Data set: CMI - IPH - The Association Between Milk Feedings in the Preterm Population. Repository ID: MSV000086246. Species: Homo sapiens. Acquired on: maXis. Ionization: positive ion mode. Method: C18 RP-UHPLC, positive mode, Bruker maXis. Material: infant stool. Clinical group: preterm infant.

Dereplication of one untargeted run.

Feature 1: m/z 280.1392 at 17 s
262.127 22 C11H20NO6+
244.117 34 C11H18NO5+
216.123 100 C10H18NO4+
198.112 39 C10H16NO3+
161.067 18
154.086 14 C8H12NO2+
150.090 14 C9H12NO+
130.086 13 C6H12NO2+
97.028 15 C5H5O2+
84.081 13 C5H10N+
Assignment: Likely formula C11H21NO7 ([M+H]+, ion C11H22NO7+). Confidence 0.98.
Structure candidates for C11H21NO7 [M+H]+, most likely first: CC(C)C(NCC(=O)C(O)C(O)C(O)CO)C(=O)O (22%); N-(1-Deoxy-1-fructosyl)valine, CC(C)C(NCC1(O)OC(CO)C(O)C1O)C(=O)O (20%); N-(1-deoxy-fructopyranos-1-yl)-valine betaine, CC(C)C(NCC1(O)OCC(O)C(O)C1O)C(=O)O (19%); CC(C)C(NC(C=O)C(O)C(O)C(O)CO)C(=O)O (8%); other (31%)

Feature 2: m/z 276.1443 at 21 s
258.134 21 C12H20NO5+
231.142 10
230.138 100 C11H20NO4+
212.127 30 C11H18NO3+
161.068 27
143.057 18
128.107 30 C7H14NO+
112.039 17 C5H6NO2+
88.039 12 C3H6NO2+
87.032 19
Assignment: The ion is C12H22NO6+. Confidence 1.00.

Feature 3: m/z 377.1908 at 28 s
359.182 10 C16H27N2O7+
341.171 24 C16H25N2O6+
293.149 33 C15H21N2O4+
217.129 24
216.123 100 C10H18NO4+
198.113 18 C10H16NO3+
180.102 14 C10H14NO2+
150.090 11 C9H12NO+
149.060 26 C9H9O2+
116.068 11
Assignment: Likely formula C16H28N2O8 ([M+H]+, ion C16H29N2O8+). Confidence 0.97.
Structure candidates for C16H28N2O8 [M+H]+, most likely first: CC(C)C(NCC(=O)C(O)C(O)C(O)CO)C(=O)N1CCCC1C(=O)O (in silico) (14%); other (86%)

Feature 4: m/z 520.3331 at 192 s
504.306 18 C21H46NO12+
463.254 23
416.187 34
337.106 26
267.158 24 C15H23O4+
177.112 22 C8H17O4+ from *CCOCCOCCOCCO
133.086 100 C6H13O3+ from *CCOCCOCCO
89.059 90 C4H9O2+ from *CCOCCO
Assignment: [M+NH4]+ of C22H46O12: undecaethylene glycol, OCCOCCOCCOCCOCCOCCOCCOCCOCCOCCOCCO. Confidence 0.92.
Structure candidates for C22H46O12 [M+NH4]+, most likely first: undecaethylene glycol, OCCOCCOCCOCCOCCOCCOCCOCCOCCOCCOCCO (92%); other (8%)

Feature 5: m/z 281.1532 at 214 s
207.029 7
161.096 9 C11H13O+
158.997 6
147.081 26 C10H11O+
145.065 16 C10H9O+
133.065 46 C9H9O+
107.049 100 C7H7O+
105.069 11 C8H9+
103.053 5 C8H7+
98.976 20
Assignment: The ion is C19H21O2+. Confidence 0.99.
Structure candidates, most likely first: 4-[7-(4-hydroxyphenyl)hepta-1,6-dienyl]phenol, Oc1ccc(C=CCCCC=Cc2ccc(O)cc2)cc1 as [M+H]+ (7%); 1,7-bis(4-hydroxyphenyl)-(6E)-6-hepten-3-ol, Oc1ccc(C=CCCC(O)CCc2ccc(O)cc2)cc1 as [M+H-H2O]+ (5%); other (88%)

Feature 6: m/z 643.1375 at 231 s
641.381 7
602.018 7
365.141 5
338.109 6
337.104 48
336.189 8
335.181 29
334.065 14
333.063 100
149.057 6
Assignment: The ion is C24H28N8NaO8S2+. Confidence 0.98.

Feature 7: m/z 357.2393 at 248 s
293.222 15
275.212 13
193.122 9 C12H17O2+
163.075 9
147.116 28 C11H15+
133.101 10
130.086 67 C6H12NO2+
129.102 11 C6H13N2O+
105.034 11
84.081 100 C5H10N+
Assignment: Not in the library, but it fragments like FA 11:1 amide of lysine offset by +43.9898 = +CO2. That gives C18H32N2O5 ([M+H]+). The formula is firmer than the structure.

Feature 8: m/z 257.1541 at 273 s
197.013 17
163.076 25 C10H11O2+
162.112 43
160.991 15
144.103 16
133.101 14 C10H13+
119.087 15 C9H11+
105.070 20 C8H9+
105.034 100 C7H5O+
85.029 44 C4H5O2+
Assignment: The ion is C17H21O2+. Confidence 0.98.

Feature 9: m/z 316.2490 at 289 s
316.249 26 precursor
257.175 14 C14H25O4+
226.217 3
155.144 6 C10H19O+
150.063 9
149.060 54 C9H9O2+
144.101 19 C7H14NO2+
106.037 4
105.034 30 C7H5O+
85.029 100 C4H5O2+
Assignment: acylcarnitine; CAR 10:0; C17H33NO4; [M+H]+. The spectrum gives chain length, not branching or attachment site.

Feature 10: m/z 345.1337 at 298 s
179.070 21 C10H11O3+
164.082 4
163.076 70 C10H11O2+
149.060 10 C9H9O2+
135.045 16 C8H7O2+
107.085 7 C8H11+
106.036 8
105.034 100 C7H5O+
Assignment: Formula only (level 4): C19H20O6, [M+H]+.

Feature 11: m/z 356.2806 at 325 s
356.280 38 precursor
297.205 17 C17H29O4+
223.096 5
163.075 15 C10H11O2+
157.016 5
144.102 17 C7H14NO2+
107.086 8 C8H11+
105.035 17 C7H5O+
86.031 8
85.029 100 C4H5O2+
Assignment: [M+H]+ of CAR 13:1, C20H37NO4 (rule-based lipid annotation). The chain is known only by its carbons and double bonds.

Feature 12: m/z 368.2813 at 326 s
368.281 34 precursor
366.141 7
163.150 11 C12H19+
157.047 5
157.019 6
144.102 13 C7H14NO2+
133.101 9 C10H13+
119.086 6 C9H11+
95.087 6 C7H11+
85.029 100 C4H5O2+
Assignment: The ion is C21H38NO4+. Confidence 1.00.

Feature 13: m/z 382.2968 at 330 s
382.296 100 precursor
255.158 10 C14H23O4+
153.128 16 C10H17O+
144.102 31 C7H14NO2+
123.117 38 C9H15+
121.101 10 C9H13+
109.103 29 C8H13+
85.029 68 C4H5O2+
81.069 10 C6H9+
69.071 12 C5H9+
Assignment: The ion is C22H40NO4+. Confidence 1.00.

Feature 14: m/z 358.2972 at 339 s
358.297 38 precursor
299.223 20 C17H31O4+
197.189 12 C13H25O+
191.070 9
163.076 29 C10H11O2+
149.061 22 C9H9O2+
147.044 9
144.101 9 C7H14NO2+
105.034 41 C7H5O+
85.029 100 C4H5O2+
Assignment: Lipid: CAR 13:0 (C20H39NO4, [M+H]+).

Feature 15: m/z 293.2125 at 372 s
293.212 100 precursor
237.148 4 C14H21O3+
165.127 5 C11H17O+
157.021 4
151.111 19 C10H15O+
121.065 9 C8H9O+
107.087 4 C8H11+
95.086 3 C7H11+
95.050 6 C6H7O+
81.071 4 C6H9+
Assignment: The ion is C18H29O3+. Confidence 1.00.

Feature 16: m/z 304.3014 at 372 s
304.301 72 precursor
213.242 13
212.238 87 C14H30N+
179.002 4
137.093 4
95.087 5 C7H11+
92.058 6
91.055 100 C7H7+
Assignment: Benzododecinium, CCCCCCCCCCCC[N+](C)(C)Cc1ccccc1 or a close isomer (C21H38N, [M]+). Confidence 0.97.
Structure candidates for C21H38N [M]+, most likely first: Benzododecinium, CCCCCCCCCCCC[N+](C)(C)Cc1ccccc1 (97%); other (3%)

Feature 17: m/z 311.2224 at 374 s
294.215 11
293.211 100 C18H29O3+
197.014 4
149.060 60 C9H9O2+
147.118 5 C11H15+
125.095 5 C8H13O+
121.064 6 C8H9O+
105.034 44 C7H5O+
95.085 4 C7H11+
93.071 5 C7H9+
Assignment: The ion is C18H31O4+. Confidence 0.90.

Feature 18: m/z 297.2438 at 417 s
297.240 8 precursor
169.123 100 C10H17O2+
155.143 12 C10H19O+
149.133 9 C11H17+
135.118 11 C10H15+
109.102 16 C8H13+
107.087 9 C8H11+
95.086 21 C7H11+
81.070 20 C6H9+
79.056 9 C6H7+
Assignment: The ion is C18H33O3+. Confidence 1.00.

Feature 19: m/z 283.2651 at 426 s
149.134 45 C11H17+
135.118 98 C10H15+
121.102 100 C9H13+
107.086 76 C8H11+
97.102 63 C7H13+
95.087 79 C7H11+
93.071 67 C7H9+
83.086 56 C6H11+
81.071 48 C6H9+
69.071 44 C5H9+
Assignment: Likely formula C18H34O2 ([M+H]+, ion C18H35O2+). Likely class: Fatty Acyls. Confidence 0.85.

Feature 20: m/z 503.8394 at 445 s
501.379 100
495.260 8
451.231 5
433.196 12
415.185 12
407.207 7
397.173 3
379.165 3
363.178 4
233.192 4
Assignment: No confident match or formula.

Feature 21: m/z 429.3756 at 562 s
429.376 100 precursor
411.363 29 C29H47O+
393.356 14 C29H45+
175.113 21 C12H15O+
173.134 8 C13H17+
159.117 17 C12H15+
149.134 10 C11H17+
121.103 9 C9H13+
95.086 13 C7H11+
81.071 11 C6H9+
Assignment: Likely formula C29H48O2 ([M+H]+, ion C29H49O2+). Confidence 0.84.
Structure candidates for C29H48O2 [M+H]+, most likely first: CCC(CCC(C)C1CCC2C3C(=O)C=C4CC(O)CCC4(C)C3CCC12C)C(C)C (23%); 6alpha-hydroxystigmast-4-en-3-one, CCC(CCC(C)C1CCC2C3CC(O)C4=CC(=O)CCC4(C)C3CCC12C)C(C)C (10%); CCC(CCC(C)C1CCC2C3C(C=O)=C4CC(O)CCC4(C)C3CCC12C)C(C)C (5%); other (62%)

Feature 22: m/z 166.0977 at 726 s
164.119 6
148.086 11 C8H10N3+
136.093 5
125.088 6
125.073 5 C6H9N2O+
124.087 100 C6H10N3+
123.091 7 C7H11N2+
121.092 5
107.059 12
83.062 19 C4H7N2+
Assignment: Likely formula C8H11N3O ([M+H]+, ion C8H12N3O+). Confidence 0.98.
